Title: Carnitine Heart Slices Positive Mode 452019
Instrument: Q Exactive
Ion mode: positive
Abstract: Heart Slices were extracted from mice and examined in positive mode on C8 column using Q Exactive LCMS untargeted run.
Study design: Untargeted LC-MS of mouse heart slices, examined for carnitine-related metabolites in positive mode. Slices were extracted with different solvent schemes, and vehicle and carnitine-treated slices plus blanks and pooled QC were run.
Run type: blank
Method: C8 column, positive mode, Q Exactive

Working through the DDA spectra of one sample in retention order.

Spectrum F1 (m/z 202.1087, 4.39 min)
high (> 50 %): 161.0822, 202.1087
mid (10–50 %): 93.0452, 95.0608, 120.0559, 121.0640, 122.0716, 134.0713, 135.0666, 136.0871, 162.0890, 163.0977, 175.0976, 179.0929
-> Composition C10H12N5+; not identified further.
Annotated peaks: 93.0452 = C5H5N2+; 95.0608 = C5H7N2+; 120.0559 = C6H6N3+ (C4H6N2 lost); 121.0640 = C6H7N3+•; 122.0716 = C6H8N3+ (C4H4N2 lost); 134.0713 = C7H8N3+ (C3H4N2 lost); 135.0666 = C6H7N4+ (C4H5N lost); 136.0871 = C7H10N3+ (C3H2N2 lost); 161.0822 = C8H9N4+ (C2H3N lost); 163.0977 = C8H11N4+ (C2HN lost); 175.0976 = C9H11N4+ (HCN lost); 202.1087 = C10H12N5+ precursor

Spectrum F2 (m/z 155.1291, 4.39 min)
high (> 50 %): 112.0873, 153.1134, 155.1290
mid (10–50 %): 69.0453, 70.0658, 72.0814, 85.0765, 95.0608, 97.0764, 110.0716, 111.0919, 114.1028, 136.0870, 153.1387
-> Composition C7H15N4+; not identified further.
Annotated peaks: 69.0453 = C3H5N2+ (C4H10N2 lost); 70.0658 = C4H8N+ (C3H7N3 lost); 72.0814 = C4H10N+ (C3H5N3 lost); 85.0765 = C4H9N2+ (C3H6N2 lost); 95.0608 = C5H7N2+ (C2H8N2 lost); 97.0764 = C5H9N2+ (C2H6N2 lost); 110.0716 = C5H8N3+ (C2H7N lost); 111.0919 = C6H11N2+ (CH4N2 lost); 112.0873 = C5H10N3+ (C2H5N lost); 114.1028 = C5H12N3+ (C2H3N lost); 155.1290 = C7H15N4+ precursor

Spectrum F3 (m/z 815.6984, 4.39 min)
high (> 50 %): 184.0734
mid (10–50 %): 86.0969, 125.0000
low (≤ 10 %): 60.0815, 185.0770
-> Level 3: SM 42:1;O2 | C47H95N2O6P | [M+H]+. Only the total of carbons and double bonds is known.
Annotated peaks: 60.0815 = C3H10N+; 86.0969 = C5H12N+; 125.0000 = C2H6O4P+; 184.0734 = C5H15NO4P+

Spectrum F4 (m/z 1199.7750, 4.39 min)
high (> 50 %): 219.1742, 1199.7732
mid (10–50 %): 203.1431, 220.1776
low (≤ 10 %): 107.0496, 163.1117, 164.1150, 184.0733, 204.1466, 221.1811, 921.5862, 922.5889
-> Antioxidant 1010, CC(C)(C)c1cc(CCC(=O)OCC(COC(=O)CCc2cc(C(C)(C)C)c(O)c(C(C)(C)C)c2)(COC(=O)CCc2cc(C(C)(C)C)c(O)c(C(C)(C)C)c2)COC(=O)CCc2cc(C(C)(C)C)c(O)c(C(C)(C)C)c2)cc(C(C)(C)C)c1O; C73H108O12, [M+Na]+. No standard was run.
Annotated peaks: 107.0496 = C7H7O+ hydroxybenzyl; 163.1117 = C11H15O+; 203.1431 = C14H19O+; 219.1742 = C15H23O+ (*Cc1cc(C(C)(C)C)c(O)c(C(C)(C)C)c1); 1199.7732 = C73H108NaO12+ precursor
Candidates for C73H108O12 [M+Na]+, with the chance of each: 0.91 Antioxidant 1010, CC(C)(C)c1cc(CCC(=O)OCC(COC(=O)CCc2cc(C(C)(C)C)c(O)c(C(C)(C)C)c2)(COC(=O)CCc2cc(C(C)(C)C)c(O)c(C(C)(C)C)c2)COC(=O)CCc2cc(C(C)(C)C)c(O)c(C(C)(C)C)c2)cc(C(C)(C)C)c1O; 0.09 none of these

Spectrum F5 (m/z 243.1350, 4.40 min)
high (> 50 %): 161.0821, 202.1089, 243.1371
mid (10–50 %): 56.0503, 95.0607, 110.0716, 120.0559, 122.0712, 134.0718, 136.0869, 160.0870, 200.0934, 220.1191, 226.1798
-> Composition C12H15N6+; not identified further. This ion alone may not settle the call.
Annotated peaks: 56.0503 = C3H6N+; 95.0607 = C5H7N2+; 110.0716 = C5H8N3+; 120.0559 = C6H6N3+; 122.0712 = C6H8N3+; 134.0718 = C7H8N3+; 136.0869 = C7H10N3+; 160.0870 = C9H10N3+ (C3H5N3 lost); 161.0821 = C8H9N4+ (C4H6N2 lost); 200.0934 = C10H10N5+ (C2H5N lost); 202.1089 = C10H12N5+ (C2H3N lost); 243.1371 = C12H15N6+ precursor

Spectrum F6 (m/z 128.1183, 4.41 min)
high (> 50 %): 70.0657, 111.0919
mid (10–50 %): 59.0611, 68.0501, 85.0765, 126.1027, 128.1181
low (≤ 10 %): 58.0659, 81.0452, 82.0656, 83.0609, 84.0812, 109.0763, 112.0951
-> Composition C6H14N3+; not identified further.
Annotated peaks: 58.0659 = C3H8N+ (C3H6N2 lost); 59.0611 = C2H7N2+ (C4H7N lost); 68.0501 = C4H6N+ (C2H8N2 lost); 70.0657 = C4H8N+ (C2H6N2 lost); 82.0656 = C5H8N+ (CH6N2 lost); 83.0609 = C4H7N2+ (C2H7N lost); 84.0812 = C5H10N+ (CH4N2 lost); 85.0765 = C4H9N2+ (C2H5N lost); 111.0919 = C6H11N2+ (NH3 lost); 128.1181 = C6H14N3+ precursor
Candidates for C6H13N3 [M+H]+, with the chance of each: 0.10 2-(2-methyl-4,5-dihydroimidazol-1-yl)ethanamine, CC1=NCCN1CCN; 0.90 none of these

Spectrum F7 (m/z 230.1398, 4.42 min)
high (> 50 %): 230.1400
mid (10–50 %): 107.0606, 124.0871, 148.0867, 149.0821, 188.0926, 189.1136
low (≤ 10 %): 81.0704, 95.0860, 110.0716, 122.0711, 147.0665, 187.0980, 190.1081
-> Composition C12H16N5+; not identified further. This ion alone may not settle the call.
Annotated peaks: 81.0704 = C6H9+; 95.0860 = C7H11+; 107.0606 = C6H7N2+; 110.0716 = C5H8N3+; 122.0711 = C6H8N3+; 124.0871 = C6H10N3+; 147.0665 = C7H7N4+ (C5H9N lost); 148.0867 = C8H10N3+ (C4H6N2 lost); 149.0821 = C7H9N4+ (C5H7N lost); 187.0980 = C10H11N4+ (C2H5N lost); 188.0926 = C9H10N5+ (C3H6 lost); 189.1136 = C10H13N4+ (C2H3N lost); 230.1400 = C12H16N5+ precursor

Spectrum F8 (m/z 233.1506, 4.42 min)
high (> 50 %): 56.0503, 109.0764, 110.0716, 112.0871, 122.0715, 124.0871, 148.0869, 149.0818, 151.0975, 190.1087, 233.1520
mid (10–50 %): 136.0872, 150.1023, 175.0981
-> Composition C11H17N6+; not identified further. This ion alone may not settle the call.
Annotated peaks: 56.0503 = C3H6N+; 109.0764 = C6H9N2+; 110.0716 = C5H8N3+; 112.0871 = C5H10N3+; 122.0715 = C6H8N3+; 124.0871 = C6H10N3+; 136.0872 = C7H10N3+ (C4H7N3 lost); 148.0869 = C8H10N3+ (C3H7N3 lost); 149.0818 = C7H9N4+ (C4H8N2 lost); 150.1023 = C8H12N3+ (C3H5N3 lost); 151.0975 = C7H11N4+ (C4H6N2 lost); 175.0981 = C9H11N4+ (C2H6N2 lost); 190.1087 = C9H12N5+ (C2H5N lost); 233.1520 = C11H17N6+ precursor
